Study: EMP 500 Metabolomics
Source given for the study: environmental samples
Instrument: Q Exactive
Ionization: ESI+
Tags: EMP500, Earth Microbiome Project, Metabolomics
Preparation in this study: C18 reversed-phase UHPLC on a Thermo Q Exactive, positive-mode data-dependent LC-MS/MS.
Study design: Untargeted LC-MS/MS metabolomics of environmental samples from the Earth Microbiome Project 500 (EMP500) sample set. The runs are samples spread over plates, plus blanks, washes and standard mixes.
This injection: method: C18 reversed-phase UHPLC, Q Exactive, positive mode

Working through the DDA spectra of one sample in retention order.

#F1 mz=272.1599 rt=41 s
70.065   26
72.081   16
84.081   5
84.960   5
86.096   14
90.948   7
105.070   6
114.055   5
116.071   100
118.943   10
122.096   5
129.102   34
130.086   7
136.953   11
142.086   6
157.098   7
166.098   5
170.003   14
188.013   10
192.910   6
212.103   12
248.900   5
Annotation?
Ion C12H22N3O4+, likely [M+H]+ of C12H21N3O4; structure open.
Peak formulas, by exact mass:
  m/z 212.103 C9H14N3O3+ (loss of C3H8O)
  m/z 166.098 C8H12N3O+ (loss of C4H10O3)
  m/z 157.098 C7H13N2O2+ (loss of C5H9NO2)
  m/z 142.086 C7H12NO2+ (loss of C5H10N2O2)
  m/z 130.086 C6H12NO2+ (loss of C6H10N2O2)
  m/z 129.102 C6H13N2O+ (loss of C6H9NO3)
  m/z 122.096 C8H12N+ (loss of C4H10N2O4)
  m/z 116.071 C5H10NO2+ (loss of C7H12N2O2)
  m/z 114.055 C5H8NO2+ (loss of C7H14N2O2)
  m/z 105.070 C8H9+ (loss of C4H13N3O4)
  m/z 86.096 C5H12N+ (loss of C7H10N2O4)
  m/z 84.081 C5H10N+ (loss of C7H12N2O4)
  m/z 72.081 C4H10N+
  m/z 70.065 C4H8N+
Structure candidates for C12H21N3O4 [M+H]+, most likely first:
  Val-Gly-Pro, CC(C)C(N)C(=O)NCC(=O)N1CCCC1C(=O)O: 8%
  Gly-Val-Pro, CC(C)C(NC(=O)CN)C(=O)N1CCCC1C(=O)O: 8%
  other: 84%

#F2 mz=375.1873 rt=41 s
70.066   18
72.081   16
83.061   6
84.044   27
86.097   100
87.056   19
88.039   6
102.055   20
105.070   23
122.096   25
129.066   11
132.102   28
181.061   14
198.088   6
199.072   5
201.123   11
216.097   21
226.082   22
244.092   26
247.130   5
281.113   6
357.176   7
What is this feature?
Ion C15H27N4O7+, likely [M+H]+ of C15H26N4O7; structure open.
Peak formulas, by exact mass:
  m/z 357.176 C15H25N4O6+ (loss of H2O)
  m/z 281.113 C13H17N2O5+ (loss of C2H10N2O2)
  m/z 247.130 C10H19N2O5+ (loss of C5H8N2O2)
  m/z 244.092 C9H14N3O5+ (loss of C6H13NO2)
  m/z 226.082 C9H12N3O4+ (loss of C6H15NO3)
  m/z 216.097 C8H14N3O4+ (loss of C7H13NO3)
  m/z 201.123 C9H17N2O3+ (loss of C6H10N2O4)
  m/z 199.072 C8H11N2O4+ (loss of C7H16N2O3)
  m/z 198.088 C8H12N3O3+ (loss of C7H15NO4)
  m/z 181.061 C8H9N2O3+ (loss of C7H18N2O4)
  m/z 132.102 C6H14NO2+
  m/z 129.066 C5H9N2O2+
  m/z 122.096 C8H12N+
  m/z 105.070 C8H9+
  m/z 102.055 C4H8NO2+
  m/z 88.039 C3H6NO2+
  m/z 87.056 C3H7N2O+
  m/z 86.097 C5H12N+
  m/z 84.044 C4H6NO+
  m/z 83.061 C4H7N2+
  m/z 72.081 C4H10N+
  m/z 70.066 C4H8N+
Structure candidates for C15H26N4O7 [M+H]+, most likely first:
  Asn-Glu-Ile, CCC(C)C(NC(=O)C(CCC(=O)O)NC(=O)C(N)CC(N)=O)C(=O)O: 9%
  Asn-Glu-Leu, CC(C)CC(NC(=O)C(CCC(=O)O)NC(=O)C(N)CC(N)=O)C(=O)O: 6%
  other: 85%

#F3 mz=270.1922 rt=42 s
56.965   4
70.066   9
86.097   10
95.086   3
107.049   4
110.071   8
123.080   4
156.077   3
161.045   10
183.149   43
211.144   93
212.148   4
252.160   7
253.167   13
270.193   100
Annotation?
Ion C12H24N5O2+, likely [M+H]+ of C12H23N5O2; structure open. Likely class: Carboxylic acids and derivatives.
Peak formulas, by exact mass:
  m/z 270.193 C12H24N5O2+ (precursor)
  m/z 253.167 C12H21N4O2+ (loss of NH3)
  m/z 211.144 C11H19N2O2+ (loss of CH5N3)
  m/z 183.149 C10H19N2O+ (loss of C2H5N3O)
  m/z 123.080 C8H11O+ (loss of C4H13N5O)
  m/z 110.071 C5H8N3+ (loss of C7H16N2O2)
  m/z 86.097 C5H12N+ (loss of C7H12N4O2)
  m/z 70.066 C4H8N+
Structure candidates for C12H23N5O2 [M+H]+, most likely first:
  cyclo(L-Leu-Arg), CC(C)CC1NC(=O)C(CCCNC(=N)N)NC1=O: 39%
  CCC(C)C1NC(=O)C(CCCNC(=N)N)NC1=O (in silico): 4%
  other: 57%

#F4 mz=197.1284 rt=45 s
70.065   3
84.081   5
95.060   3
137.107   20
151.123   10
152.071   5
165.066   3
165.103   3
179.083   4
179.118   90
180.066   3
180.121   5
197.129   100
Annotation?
Composition C10H17N2O2+; not identified further.
Peak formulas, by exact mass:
  m/z 197.129 C10H17N2O2+ (precursor)
  m/z 179.118 C10H15N2O+ (loss of H2O)
  m/z 152.071 C8H10NO2+ (loss of C2H7N)
  m/z 151.123 C9H15N2+ (loss of CH2O2)
  m/z 137.107 C8H13N2+ (loss of C2H4O2)
  m/z 84.081 C5H10N+ (loss of C5H7NO2)

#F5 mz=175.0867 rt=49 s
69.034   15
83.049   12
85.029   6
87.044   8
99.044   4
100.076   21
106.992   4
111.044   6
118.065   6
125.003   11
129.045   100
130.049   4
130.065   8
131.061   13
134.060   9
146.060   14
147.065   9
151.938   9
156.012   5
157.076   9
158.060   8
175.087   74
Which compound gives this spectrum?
Tentative composition C10H11N2O+.
Peak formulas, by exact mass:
  m/z 175.087 C10H11N2O+ (precursor)
  m/z 158.060 C10H8NO+ (loss of NH3)
  m/z 157.076 C10H9N2+ (loss of H2O)
  m/z 146.060 C9H8NO+ (loss of CH3N)
  m/z 134.060 C8H8NO+ (loss of C2H3N)
  m/z 131.061 C8H7N2+ (loss of C2H4O)
  m/z 130.065 C9H8N+ (loss of CH3NO)
  m/z 129.045 C8H5N2+ (loss of C2H6O)
  m/z 118.065 C8H8N+ (loss of C2H3NO)
  m/z 83.049 C5H7O+ (loss of C5H4N2)
  m/z 69.034 C4H5O+ (loss of C6H6N2)

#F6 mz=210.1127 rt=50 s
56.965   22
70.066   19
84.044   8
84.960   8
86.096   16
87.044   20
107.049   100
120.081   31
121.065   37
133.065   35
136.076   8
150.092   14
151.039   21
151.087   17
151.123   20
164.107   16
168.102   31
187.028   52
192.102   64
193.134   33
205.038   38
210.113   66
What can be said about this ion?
Composition C11H16NO3+; not identified further.
Peak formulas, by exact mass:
  m/z 210.113 C11H16NO3+ (precursor)
  m/z 192.102 C11H14NO2+ (loss of H2O)
  m/z 168.102 C9H14NO2+ (loss of C2H2O)
  m/z 164.107 C10H14NO+ (loss of CH2O2)
  m/z 151.039 C8H7O3+ (loss of C3H9N)
  m/z 150.092 C9H12NO+ (loss of C2H4O2)
  m/z 136.076 C8H10NO+ (loss of C3H6O2)
  m/z 133.065 C9H9O+ (loss of C2H7NO2)
  m/z 121.065 C8H9O+ (loss of C3H7NO2)
  m/z 120.081 C8H10N+ (loss of C3H6O3)
  m/z 107.049 C7H7O+ (loss of C4H9NO2)
  m/z 87.044 C4H7O2+ (loss of C7H9NO)
  m/z 86.096 C5H12N+ (loss of C6H4O3)
  m/z 84.044 C4H6NO+ (loss of C7H10O2)
  m/z 70.066 C4H8N+ (loss of C7H8O3)

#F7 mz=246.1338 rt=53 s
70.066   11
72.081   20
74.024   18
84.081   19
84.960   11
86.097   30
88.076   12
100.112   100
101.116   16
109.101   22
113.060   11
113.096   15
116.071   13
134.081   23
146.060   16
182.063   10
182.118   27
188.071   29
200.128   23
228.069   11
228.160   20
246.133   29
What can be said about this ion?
Composition C11H20NO5+; not identified further. Likely class: Carboxylic acids and derivatives.
Peak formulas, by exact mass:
  m/z 246.133 C11H20NO5+ (precursor)
  m/z 200.128 C10H18NO3+ (loss of CH2O2)
  m/z 182.118 C10H16NO2+ (loss of CH2O2 + H2O)
  m/z 146.060 C9H8NO+ (loss of C2H12O4)
  m/z 134.081 C5H12NO3+ (loss of C6H8O2)
  m/z 116.071 C5H10NO2+ (loss of C6H10O3)
  m/z 113.096 C7H13O+ (loss of C4H7NO4)
  m/z 113.060 C6H9O2+ (loss of C5H11NO3)
  m/z 109.101 C8H13+ (loss of C3H7NO5)
  m/z 100.112 C6H14N+ (loss of C5H6O5)
  m/z 88.076 C4H10NO+ (loss of C7H10O4)
  m/z 86.097 C5H12N+ (loss of C6H8O5)
  m/z 84.081 C5H10N+ (loss of C6H10O5)
  m/z 74.024 C2H4NO2+ (loss of C9H16O3)
  m/z 72.081 C4H10N+ (loss of C7H10O5)
  m/z 70.066 C4H8N+ (loss of C7H12O5)

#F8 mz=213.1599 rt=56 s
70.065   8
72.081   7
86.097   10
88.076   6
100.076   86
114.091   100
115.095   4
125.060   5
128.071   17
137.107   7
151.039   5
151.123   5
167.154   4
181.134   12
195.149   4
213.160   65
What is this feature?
Composition C11H21N2O2+; not identified further.
Peak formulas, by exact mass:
  m/z 213.160 C11H21N2O2+ (precursor)
  m/z 195.149 C11H19N2O+ (loss of H2O)
  m/z 181.134 C10H17N2O+ (loss of CH4O)
  m/z 167.154 C10H19N2+ (loss of CH2O2)
  m/z 151.123 C9H15N2+ (loss of C2H6O2)
  m/z 137.107 C8H13N2+ (loss of C3H8O2)
  m/z 128.071 C6H10NO2+ (loss of C5H11N)
  m/z 125.060 C7H9O2+ (loss of C4H12N2)
  m/z 114.091 C6H12NO+ (loss of C5H9NO)
  m/z 100.076 C5H10NO+ (loss of C6H11NO)
  m/z 88.076 C4H10NO+ (loss of C7H11NO)
  m/z 86.097 C5H12N+ (loss of C6H9NO2)
  m/z 72.081 C4H10N+ (loss of C7H11NO2)
  m/z 70.065 C4H8N+ (loss of C7H13NO2)

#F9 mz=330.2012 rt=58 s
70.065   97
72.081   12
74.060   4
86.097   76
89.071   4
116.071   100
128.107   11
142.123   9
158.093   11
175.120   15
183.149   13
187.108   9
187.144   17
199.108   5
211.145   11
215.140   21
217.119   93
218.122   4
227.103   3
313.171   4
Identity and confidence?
Ion C15H28N3O5+, likely [M+H]+ of C15H27N3O5; structure open.
Peak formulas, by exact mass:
  m/z 217.119 C9H17N2O4+ (loss of C6H11NO)
  m/z 215.140 C10H19N2O3+ (loss of C5H9NO2)
  m/z 211.145 C11H19N2O2+ (loss of C4H9NO3)
  m/z 199.108 C9H15N2O3+ (loss of C6H13NO2)
  m/z 187.144 C9H19N2O2+ (loss of C6H9NO3)
  m/z 187.108 C8H15N2O3+ (loss of C7H13NO2)
  m/z 183.149 C10H19N2O+ (loss of C5H9NO4)
  m/z 158.093 C6H12N3O2+ (loss of C9H16O3)
  m/z 142.123 C8H16NO+ (loss of C7H12N2O4)
  m/z 128.107 C7H14NO+
  m/z 116.071 C5H10NO2+
  m/z 89.071 C3H9N2O+
  m/z 86.097 C5H12N+
  m/z 74.060 C3H8NO+
  m/z 72.081 C4H10N+
  m/z 70.065 C4H8N+
Structure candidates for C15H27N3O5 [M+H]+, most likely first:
  Ile-Pro-Thr, CCC(C)C(N)C(=O)N1CCCC1C(=O)NC(C(=O)O)C(C)O: 7%
  Leu-Pro-Thr, CC(C)CC(N)C(=O)N1CCCC1C(=O)NC(C(=O)O)C(C)O: 3%
  other: 90%

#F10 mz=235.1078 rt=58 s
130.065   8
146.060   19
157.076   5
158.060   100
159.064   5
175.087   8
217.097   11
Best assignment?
Composition C12H15N2O3+; not identified further. Likely class: Indoles and derivatives.
Peak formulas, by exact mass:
  m/z 217.097 C12H13N2O2+ (loss of H2O)
  m/z 175.087 C10H11N2O+ (loss of C2H4O2)
  m/z 158.060 C10H8NO+ (loss of C2H7NO2)
  m/z 157.076 C10H9N2+ (loss of C2H6O3)
  m/z 146.060 C9H8NO+ (loss of C3H7NO2)
  m/z 130.065 C9H8N+ (loss of C3H7NO3)

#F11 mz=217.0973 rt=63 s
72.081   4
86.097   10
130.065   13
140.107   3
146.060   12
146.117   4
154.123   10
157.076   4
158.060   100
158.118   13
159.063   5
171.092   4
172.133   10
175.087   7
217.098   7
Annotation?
Composition C12H13N2O2+; not identified further.
Peak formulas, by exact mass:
  m/z 217.098 C12H13N2O2+ (precursor)
  m/z 175.087 C10H11N2O+ (loss of C2H2O)
  m/z 171.092 C11H11N2+ (loss of CH2O2)
  m/z 158.060 C10H8NO+ (loss of C2H5NO)
  m/z 157.076 C10H9N2+ (loss of C2H4O2)
  m/z 146.060 C9H8NO+ (loss of C3H5NO)
  m/z 130.065 C9H8N+ (loss of C3H5NO2)
Structure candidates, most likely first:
  Bacilsubteramide A, CC(=O)NCCC1(O)C(=O)Nc2ccccc21 as [M+H-H2O]+: 17%
  CC(=O)NCC=C1C(=O)Nc2ccccc21 as [M+H]+ (in silico): 3%
  other: 80%

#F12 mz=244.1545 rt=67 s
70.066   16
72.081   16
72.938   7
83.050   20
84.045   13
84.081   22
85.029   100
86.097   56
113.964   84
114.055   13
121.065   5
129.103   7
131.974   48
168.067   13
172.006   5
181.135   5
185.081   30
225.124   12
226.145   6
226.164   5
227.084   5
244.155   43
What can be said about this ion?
Composition C12H22NO4+; not identified further.
Peak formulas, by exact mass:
  m/z 244.155 C12H22NO4+ (precursor)
  m/z 226.145 C12H20NO3+ (loss of H2O)
  m/z 185.081 C9H13O4+ (loss of C3H9N)
  m/z 121.065 C8H9O+ (loss of C4H13NO3)
  m/z 114.055 C5H8NO2+ (loss of C7H14O2)
  m/z 86.097 C5H12N+ (loss of C7H10O4)
  m/z 85.029 C4H5O2+ (loss of C8H17NO2)
  m/z 84.081 C5H10N+ (loss of C7H12O4)
  m/z 84.045 C4H6NO+ (loss of C8H16O3)
  m/z 83.050 C5H7O+ (loss of C7H15NO3)
  m/z 72.081 C4H10N+ (loss of C8H12O4)
  m/z 70.066 C4H8N+ (loss of C8H14O4)
